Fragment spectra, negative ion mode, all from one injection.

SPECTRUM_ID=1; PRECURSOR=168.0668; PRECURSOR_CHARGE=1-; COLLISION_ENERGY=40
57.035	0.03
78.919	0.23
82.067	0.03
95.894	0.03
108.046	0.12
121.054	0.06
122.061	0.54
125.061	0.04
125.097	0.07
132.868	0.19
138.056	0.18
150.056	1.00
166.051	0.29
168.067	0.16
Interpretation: C8H11NO3, seen as [M-H]-. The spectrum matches pyridoxine, Cc1ncc(CO)c(CO)c1O (MSI level 2). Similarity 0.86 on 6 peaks. Retention 5.5 min.
Peak formulas, by exact mass: 168.067 = C8H10NO3- precursor | 150.056 = C8H8NO2- (H2O lost) | 138.056 = C7H8NO2- (CH2O lost) | 122.061 = C7H8NO- (CH2O2 lost) | 108.046 = C6H6NO- (C2H4O2 lost)

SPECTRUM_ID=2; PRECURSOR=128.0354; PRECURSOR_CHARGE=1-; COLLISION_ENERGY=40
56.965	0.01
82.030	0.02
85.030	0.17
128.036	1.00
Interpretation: The ion is C5H6NO3-. Retention 5.3 min.
Peak formulas, by exact mass: 128.036 = C5H6NO3- precursor | 85.030 = C4H5O2- (HNCO lost) | 82.030 = C4H4NO- (CH2O2 lost)

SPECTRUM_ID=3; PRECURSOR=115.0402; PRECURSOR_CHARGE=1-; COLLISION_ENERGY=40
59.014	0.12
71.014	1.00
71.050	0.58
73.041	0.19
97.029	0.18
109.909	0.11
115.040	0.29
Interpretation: The ion is C5H7O3-. Retention 5.6 min.
Peak formulas, by exact mass: 115.040 = C5H7O3- precursor | 97.029 = C5H5O2- (H2O lost) | 71.050 = C4H7O- (CO2 lost) | 71.014 = C3H3O2- (C2H4O lost) | 59.014 = C2H3O2- (C3H4O lost)

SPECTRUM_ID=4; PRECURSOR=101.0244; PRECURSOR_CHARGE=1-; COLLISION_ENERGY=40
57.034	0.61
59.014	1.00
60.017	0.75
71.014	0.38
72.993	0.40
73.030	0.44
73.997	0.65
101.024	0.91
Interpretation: The ion is C4H5O3-. Retention 5.6 min.
Peak formulas, by exact mass: 101.024 = C4H5O3- precursor | 73.030 = C3H5O2- (CO lost) | 72.993 = C2HO3- (C2H4 lost) | 71.014 = C3H3O2- (CH2O lost) | 59.014 = C2H3O2- (C2H2O lost) | 57.034 = C3H5O- (CO2 lost)

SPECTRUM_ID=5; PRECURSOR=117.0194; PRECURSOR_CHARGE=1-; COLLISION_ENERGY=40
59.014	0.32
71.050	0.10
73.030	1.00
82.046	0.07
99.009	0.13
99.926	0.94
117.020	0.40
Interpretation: The ion is C4H5O4-. Retention 5.4 min.
Peak formulas, by exact mass: 117.020 = C4H5O4- precursor | 99.009 = C4H3O3- (H2O lost) | 73.030 = C3H5O2- (CO2 lost) | 59.014 = C2H3O2- (C2H2O2 lost)

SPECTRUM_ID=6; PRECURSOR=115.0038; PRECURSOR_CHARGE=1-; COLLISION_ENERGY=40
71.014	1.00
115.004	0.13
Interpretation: C4H3O4-; most likely C4H4O4 as [M-H]-. No structure assigned. Retention 5.2 min.
Ranked candidates for C4H4O4 [M-H]-: 0.22 Fumaric acid, O=C(O)C=CC(=O)O | 0.05 3-hydroxy-4-oxobut-2-enoic acid, O=CC(O)=CC(=O)O | 0.73 not listed
Peak formulas, by exact mass: 115.004 = C4H3O4- precursor | 71.014 = C3H3O2- (CO2 lost)

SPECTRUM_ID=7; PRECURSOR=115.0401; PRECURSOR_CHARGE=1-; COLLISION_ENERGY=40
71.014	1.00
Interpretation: The ion is C5H7O3-. Retention 5.2 min.
Peak formulas, by exact mass: 71.014 = C3H3O2- (C2H4O lost)

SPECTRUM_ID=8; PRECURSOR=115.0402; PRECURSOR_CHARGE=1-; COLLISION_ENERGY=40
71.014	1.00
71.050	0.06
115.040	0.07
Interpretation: The ion is C5H7O3-. Retention 5.4 min.
Peak formulas, by exact mass: 115.040 = C5H7O3- precursor | 71.050 = C4H7O- (CO2 lost) | 71.014 = C3H3O2- (C2H4O lost)

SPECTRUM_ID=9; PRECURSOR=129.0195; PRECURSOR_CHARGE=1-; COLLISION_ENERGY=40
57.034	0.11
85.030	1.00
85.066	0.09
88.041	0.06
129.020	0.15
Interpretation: C5H5O4-; most likely C5H6O4 as [M-H]-. No structure assigned. Retention 5.1 min.
Ranked candidates for C5H6O4 [M-H]-: 0.07 CC(O)=CC(=O)C(=O)O | 0.06 Citraconic acid, CC(=CC(=O)O)C(=O)O | 0.03 2-(4-oxooxetan-2-yl)acetic acid, O=C(O)CC1CC(=O)O1 | 0.84 not listed
Peak formulas, by exact mass: 129.020 = C5H5O4- precursor | 85.030 = C4H5O2- (CO2 lost) | 57.034 = C3H5O- (C2O3 lost)

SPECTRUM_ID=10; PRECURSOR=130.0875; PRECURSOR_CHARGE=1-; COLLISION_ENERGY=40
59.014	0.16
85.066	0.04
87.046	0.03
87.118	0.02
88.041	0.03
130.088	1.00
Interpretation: The ion is C6H12NO2-. Retention 5.8 min.
Peak formulas, by exact mass: 130.088 = C6H12NO2- precursor | 88.041 = C3H6NO2- (C3H6 lost) | 87.046 = C4H7O2- (C2H5N lost) | 85.066 = C5H9O- (CH3NO lost) | 59.014 = C2H3O2- (C4H9N lost)

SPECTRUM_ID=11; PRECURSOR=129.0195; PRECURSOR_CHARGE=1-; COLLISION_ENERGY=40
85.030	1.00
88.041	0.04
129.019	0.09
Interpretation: C5H5O4-; most likely C5H6O4 as [M-H]-. No structure assigned. Retention 5.5 min.
Ranked candidates for C5H6O4 [M-H]-: 0.39 Itaconic acid, C=C(CC(=O)O)C(=O)O | 0.07 O=C1CCC(C(=O)O)O1 | 0.07 3-hydroxy-4-oxopent-2-enoic acid, CC(=O)C(O)=CC(=O)O | 0.47 not listed
Peak formulas, by exact mass: 129.019 = C5H5O4- precursor | 85.030 = C4H5O2- (CO2 lost)

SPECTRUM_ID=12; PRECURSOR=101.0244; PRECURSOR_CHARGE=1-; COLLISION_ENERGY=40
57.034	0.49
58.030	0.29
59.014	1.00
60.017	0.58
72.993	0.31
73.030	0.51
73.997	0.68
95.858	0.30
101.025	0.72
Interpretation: The ion is C4H5O3-. Retention 5.4 min.
Peak formulas, by exact mass: 101.025 = C4H5O3- precursor | 73.030 = C3H5O2- (CO lost) | 72.993 = C2HO3- (C2H4 lost) | 59.014 = C2H3O2- (C2H2O lost) | 57.034 = C3H5O- (CO2 lost)

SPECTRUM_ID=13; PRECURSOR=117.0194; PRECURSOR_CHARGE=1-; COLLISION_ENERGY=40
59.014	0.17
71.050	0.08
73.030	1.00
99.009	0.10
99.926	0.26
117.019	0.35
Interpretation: The ion is C4H5O4-. Retention 5.8 min.
Peak formulas, by exact mass: 117.019 = C4H5O4- precursor | 99.009 = C4H3O3- (H2O lost) | 73.030 = C3H5O2- (CO2 lost) | 59.014 = C2H3O2- (C2H2O2 lost)

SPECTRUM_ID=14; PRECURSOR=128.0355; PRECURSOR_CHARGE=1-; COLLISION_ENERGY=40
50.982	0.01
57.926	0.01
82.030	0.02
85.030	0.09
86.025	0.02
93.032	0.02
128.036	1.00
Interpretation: The ion is C5H6NO3-. Retention 5.5 min.
Peak formulas, by exact mass: 128.036 = C5H6NO3- precursor | 86.025 = C3H4NO2- (C2H2O lost) | 85.030 = C4H5O2- (HNCO lost) | 82.030 = C4H4NO- (CH2O2 lost)

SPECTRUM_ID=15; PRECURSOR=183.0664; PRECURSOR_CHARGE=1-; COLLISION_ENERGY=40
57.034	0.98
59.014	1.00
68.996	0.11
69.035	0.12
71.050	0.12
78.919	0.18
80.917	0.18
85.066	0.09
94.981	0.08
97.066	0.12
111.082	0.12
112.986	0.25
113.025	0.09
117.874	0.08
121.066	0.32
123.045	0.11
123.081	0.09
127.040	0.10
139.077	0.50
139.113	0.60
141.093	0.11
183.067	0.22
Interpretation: The ion is C9H11O4-. Retention 5.9 min.
Peak formulas, by exact mass: 183.067 = C9H11O4- precursor | 139.077 = C8H11O2- (CO2 lost) | 127.040 = C6H7O3- (C3H4O lost) | 123.045 = C7H7O2- (C2H4O2 lost) | 121.066 = C8H9O- (CH2O3 lost) | 113.025 = C5H5O3- (C4H6O lost) | 111.082 = C7H11O- (C2O3 lost) | 97.066 = C6H9O- (C3H2O3 lost) | 85.066 = C5H9O- (C4H2O3 lost) | 71.050 = C4H7O- | 69.035 = C4H5O- | 59.014 = C2H3O2- | 57.034 = C3H5O-

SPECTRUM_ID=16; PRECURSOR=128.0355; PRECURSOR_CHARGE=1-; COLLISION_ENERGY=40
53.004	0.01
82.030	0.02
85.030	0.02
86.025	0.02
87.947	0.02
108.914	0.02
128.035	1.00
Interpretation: The ion is C5H6NO3-. Retention 5.1 min.
Peak formulas, by exact mass: 128.035 = C5H6NO3- precursor | 86.025 = C3H4NO2- (C2H2O lost) | 85.030 = C4H5O2- (HNCO lost) | 82.030 = C4H4NO- (CH2O2 lost) | 53.004 = C3HO- (C2H5NO2 lost)

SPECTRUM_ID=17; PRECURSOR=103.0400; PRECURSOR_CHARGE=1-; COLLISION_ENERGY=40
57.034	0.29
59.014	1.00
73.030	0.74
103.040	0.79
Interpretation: The ion is C4H7O3-. Retention 5.2 min.
Peak formulas, by exact mass: 103.040 = C4H7O3- precursor | 73.030 = C3H5O2- (CH2O lost) | 59.014 = C2H3O2- (C2H4O lost) | 57.034 = C3H5O- (CH2O2 lost)

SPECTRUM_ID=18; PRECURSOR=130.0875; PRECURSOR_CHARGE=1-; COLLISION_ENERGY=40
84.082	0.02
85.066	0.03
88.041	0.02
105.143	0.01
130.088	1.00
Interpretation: The ion is C6H12NO2-. Retention 5.2 min.
Peak formulas, by exact mass: 130.088 = C6H12NO2- precursor | 88.041 = C3H6NO2- (C3H6 lost) | 85.066 = C5H9O- (CH3NO lost) | 84.082 = C5H10N- (CH2O2 lost)

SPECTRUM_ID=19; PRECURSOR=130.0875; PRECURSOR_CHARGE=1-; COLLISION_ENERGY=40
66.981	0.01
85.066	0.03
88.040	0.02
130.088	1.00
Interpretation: The ion is C6H12NO2-. Retention 5.6 min.
Peak formulas, by exact mass: 130.088 = C6H12NO2- precursor | 88.040 = C3H6NO2- (C3H6 lost) | 85.066 = C5H9O- (CH3NO lost)

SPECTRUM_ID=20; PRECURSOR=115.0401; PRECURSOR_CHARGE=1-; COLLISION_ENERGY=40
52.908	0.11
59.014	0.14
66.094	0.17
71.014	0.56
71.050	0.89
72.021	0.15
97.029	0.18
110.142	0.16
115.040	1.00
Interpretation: The ion is C5H7O3-. Retention 5.8 min.
Peak formulas, by exact mass: 115.040 = C5H7O3- precursor | 97.029 = C5H5O2- (H2O lost) | 71.050 = C4H7O- (CO2 lost) | 71.014 = C3H3O2- (C2H4O lost) | 59.014 = C2H3O2- (C3H4O lost)

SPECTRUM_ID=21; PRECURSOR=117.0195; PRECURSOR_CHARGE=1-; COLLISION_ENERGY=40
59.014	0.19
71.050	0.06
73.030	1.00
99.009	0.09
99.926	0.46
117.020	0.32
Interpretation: The ion is C4H5O4-. Retention 5.6 min.
Peak formulas, by exact mass: 117.020 = C4H5O4- precursor | 99.009 = C4H3O3- (H2O lost) | 73.030 = C3H5O2- (CO2 lost) | 59.014 = C2H3O2- (C2H2O2 lost)

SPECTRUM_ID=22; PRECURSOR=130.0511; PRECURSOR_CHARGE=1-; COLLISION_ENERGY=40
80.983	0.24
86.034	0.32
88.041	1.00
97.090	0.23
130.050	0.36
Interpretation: The ion is C5H8NO3-. Retention 5.3 min.
Peak formulas, by exact mass: 130.050 = C5H8NO3- precursor | 88.041 = C3H6NO2- (C2H2O lost)

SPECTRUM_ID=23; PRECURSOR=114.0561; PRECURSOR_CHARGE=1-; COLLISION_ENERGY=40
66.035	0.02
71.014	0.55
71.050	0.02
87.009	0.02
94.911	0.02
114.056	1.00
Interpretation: C5H8NO2-; most likely C5H9NO2 as [M-H]-. No structure assigned. Retention 5.3 min.
Ranked candidates for C5H9NO2 [M-H]-: 0.12 3-aminocyclobutane-1-carboxylic acid, NC1CC(C(=O)O)C1 | 0.05 4-methylazetidine-2-carboxylic acid, CC1CC(C(=O)O)N1 | 0.04 1-methylazetidine-2-carboxylic acid, CN1CCC1C(=O)O | 0.04 2-aminocyclobutane-1-carboxylic acid, NC1CCC1C(=O)O | 0.75 not listed
Peak formulas, by exact mass: 114.056 = C5H8NO2- precursor | 71.014 = C3H3O2- (C2H5N lost)

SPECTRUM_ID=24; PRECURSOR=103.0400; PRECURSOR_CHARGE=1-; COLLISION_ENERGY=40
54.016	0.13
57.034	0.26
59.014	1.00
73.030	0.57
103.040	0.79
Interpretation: The ion is C4H7O3-. Retention 5.4 min.
Peak formulas, by exact mass: 103.040 = C4H7O3- precursor | 73.030 = C3H5O2- (CH2O lost) | 59.014 = C2H3O2- (C2H4O lost) | 57.034 = C3H5O- (CH2O2 lost)

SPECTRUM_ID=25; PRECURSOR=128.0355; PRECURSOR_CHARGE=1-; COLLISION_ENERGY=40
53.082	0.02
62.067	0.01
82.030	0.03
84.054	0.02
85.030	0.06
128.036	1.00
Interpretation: The ion is C5H6NO3-. Retention 5.7 min.
Peak formulas, by exact mass: 128.036 = C5H6NO3- precursor | 85.030 = C4H5O2- (HNCO lost) | 82.030 = C4H4NO- (CH2O2 lost)

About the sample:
Organism or sample type: Mus musculus
Acquired on: Thermo Q Exactive Plus Orbitrap
Material: bone marrow-derived macrophages
Genotype: ApoE knockout
Treatment: untreated
Sample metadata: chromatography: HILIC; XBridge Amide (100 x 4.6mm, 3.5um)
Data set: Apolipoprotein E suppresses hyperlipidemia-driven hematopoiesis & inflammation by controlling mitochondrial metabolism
